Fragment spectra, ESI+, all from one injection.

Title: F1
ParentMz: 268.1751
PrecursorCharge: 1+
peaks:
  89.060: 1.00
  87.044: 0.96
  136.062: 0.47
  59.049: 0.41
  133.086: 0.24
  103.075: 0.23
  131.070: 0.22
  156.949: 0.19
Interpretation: Ion C11H26NO6+, likely [M+NH4]+ of C11H22O6; structure open. Estimated probability 0.97. Observed at 0.9 min. Collision energy 50.
Assigned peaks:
59.049 C3H7O+
87.044 C4H7O2+
89.060 C4H9O2+
103.075 C5H11O2+
131.070 C6H11O3+
133.086 C6H13O3+
Chance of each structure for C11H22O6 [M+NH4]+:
COCCOCCOCCOCCOCC=O, p=33%
methyl 3-[2-[2-(2-methoxyethoxy)ethoxy]ethoxy]propanoate, COCCOCCOCCOCCC(=O)OC, p=6%
not listed, p=61%

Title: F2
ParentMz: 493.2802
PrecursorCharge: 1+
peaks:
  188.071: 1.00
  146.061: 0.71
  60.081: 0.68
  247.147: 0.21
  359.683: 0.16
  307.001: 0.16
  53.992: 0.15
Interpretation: The ion is C28H37N4O4+. Estimated probability 0.97. Observed at 3.1 min. Collision energy 50.
Assigned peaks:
60.081 C3H10N+
146.061 C9H8NO+
188.071 C11H10NO2+
Chance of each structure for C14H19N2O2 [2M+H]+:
Hypaphorine, C[N+](C)(C)C(Cc1c[nH]c2ccccc12)C(=O)O, p=30%
not listed, p=70%

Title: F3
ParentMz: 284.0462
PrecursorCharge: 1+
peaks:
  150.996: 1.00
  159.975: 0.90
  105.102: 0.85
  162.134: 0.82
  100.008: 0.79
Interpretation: The ion is C9H15KN3O3S+. Another ion of the same compound would help confirm this. Estimated probability 0.97. Observed at 4.7 min. Collision energy 50.
Assigned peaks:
105.102 C4H13N2O+
159.975 C7H5KS+•

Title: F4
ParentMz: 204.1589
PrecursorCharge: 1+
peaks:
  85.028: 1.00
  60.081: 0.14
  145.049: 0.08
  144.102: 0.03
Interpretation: The ion is C10H22NO3+. Estimated probability 0.99. Observed at 5.0 min. Collision energy 50.
Assigned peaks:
60.081 C3H10N+
85.028 C4H5O2+

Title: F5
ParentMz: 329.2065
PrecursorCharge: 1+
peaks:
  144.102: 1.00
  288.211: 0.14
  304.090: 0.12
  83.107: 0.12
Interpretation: The ion is C16H29N2O5+. Estimated probability 0.93. Observed at 5.8 min. Collision energy 50.
Assigned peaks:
144.102 C7H14NO2+

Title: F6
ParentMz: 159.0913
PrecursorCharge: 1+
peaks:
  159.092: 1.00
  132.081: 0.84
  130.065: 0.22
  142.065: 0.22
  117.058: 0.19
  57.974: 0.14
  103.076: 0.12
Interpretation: Ion C10H11N2+, likely [M+H]+ of C10H10N2; structure open. Estimated probability 0.79. Observed at 5.8 min. Collision energy 50.
Assigned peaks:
117.058 C8H7N+•
130.065 C9H8N+ (CH3N lost)
132.081 C9H10N+ (HCN lost)
142.065 C10H8N+ (NH3 lost)
159.092 precursor
Chance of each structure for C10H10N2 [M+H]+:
1,2,3,4-tetrahydropyrrolo[2,3-b]indole, c1ccc2c3c([nH]c2c1)NCC3, p=15%
not listed, p=85%

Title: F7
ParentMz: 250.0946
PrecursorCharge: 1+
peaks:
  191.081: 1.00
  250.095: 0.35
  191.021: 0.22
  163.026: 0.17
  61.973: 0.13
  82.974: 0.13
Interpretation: The ion is C10H17KN3O2+. Another ion of the same compound would help confirm this. Estimated probability 0.98. Observed at 10.0 min. Collision energy 50.
Assigned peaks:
163.026 C6H8KN2O+ (C4H9NO lost)
191.021 C7H8KN2O2+ (C3H9N lost)
250.095 precursor

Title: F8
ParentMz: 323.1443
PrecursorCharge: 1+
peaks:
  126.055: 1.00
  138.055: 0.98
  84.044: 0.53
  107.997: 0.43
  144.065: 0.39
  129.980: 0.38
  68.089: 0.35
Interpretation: The ion is C12H23N2O8+. Estimated probability 0.98. Observed at 10.6 min. Collision energy 50.
Assigned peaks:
84.044 C4H6NO+
126.055 C6H8NO2+
138.055 C7H8NO2+
144.065 C6H10NO3+

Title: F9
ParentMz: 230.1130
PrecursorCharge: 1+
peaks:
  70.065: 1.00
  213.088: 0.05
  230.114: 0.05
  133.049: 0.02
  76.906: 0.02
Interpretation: The ion is C9H16N3O4+. Estimated probability 0.98. Observed at 10.6 min. Collision energy 50.
Assigned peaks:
70.065 C4H8N+
213.088 C9H13N2O4+ (NH3 lost)
230.114 precursor
Chance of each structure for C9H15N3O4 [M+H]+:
Pro-Gly-Gly, O=C(O)CNC(=O)CNC(=O)C1CCCN1, p=28%
not listed, p=72%

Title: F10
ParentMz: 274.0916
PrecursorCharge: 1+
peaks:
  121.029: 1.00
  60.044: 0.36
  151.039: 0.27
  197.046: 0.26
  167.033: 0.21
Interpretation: The ion is C11H16NO7+. Estimated probability 1.00. Observed at 10.7 min. Collision energy 50.
Assigned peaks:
60.044 C2H6NO+
121.029 C7H5O2+
151.039 C8H7O3+
167.033 C8H7O4+
Chance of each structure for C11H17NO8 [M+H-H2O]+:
5-N-Acetyl-2-deoxy-2,3-didehydro-neuraminic acid, CC(=O)NC1C(O)C=C(C(=O)O)OC1C(O)C(O)CO, p=30%
not listed, p=70%

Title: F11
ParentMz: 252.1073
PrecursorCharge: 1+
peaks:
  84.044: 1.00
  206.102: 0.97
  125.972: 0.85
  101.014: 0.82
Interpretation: The ion is C9H18NO7+. Estimated probability 0.93. Observed at 11.5 min. Collision energy 50.
Assigned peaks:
84.044 C4H6NO+
206.102 C8H16NO5+ (CH2O2 lost)
Chance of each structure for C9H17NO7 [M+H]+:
CC(OC(C(N)C=O)C(O)C(O)CO)C(=O)O, p=28%
Muramic acid, CC(OC1C(N)C(O)OC(CO)C1O)C(=O)O, p=8%
not listed, p=64%

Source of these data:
Organism: Homo sapiens (uninfected)
Mass spectrometer: Thermo Orbitrap Exploris 240
Material: red blood cells
Time: 12 h
Dose: 41 µM
Health: uninfected
Sample: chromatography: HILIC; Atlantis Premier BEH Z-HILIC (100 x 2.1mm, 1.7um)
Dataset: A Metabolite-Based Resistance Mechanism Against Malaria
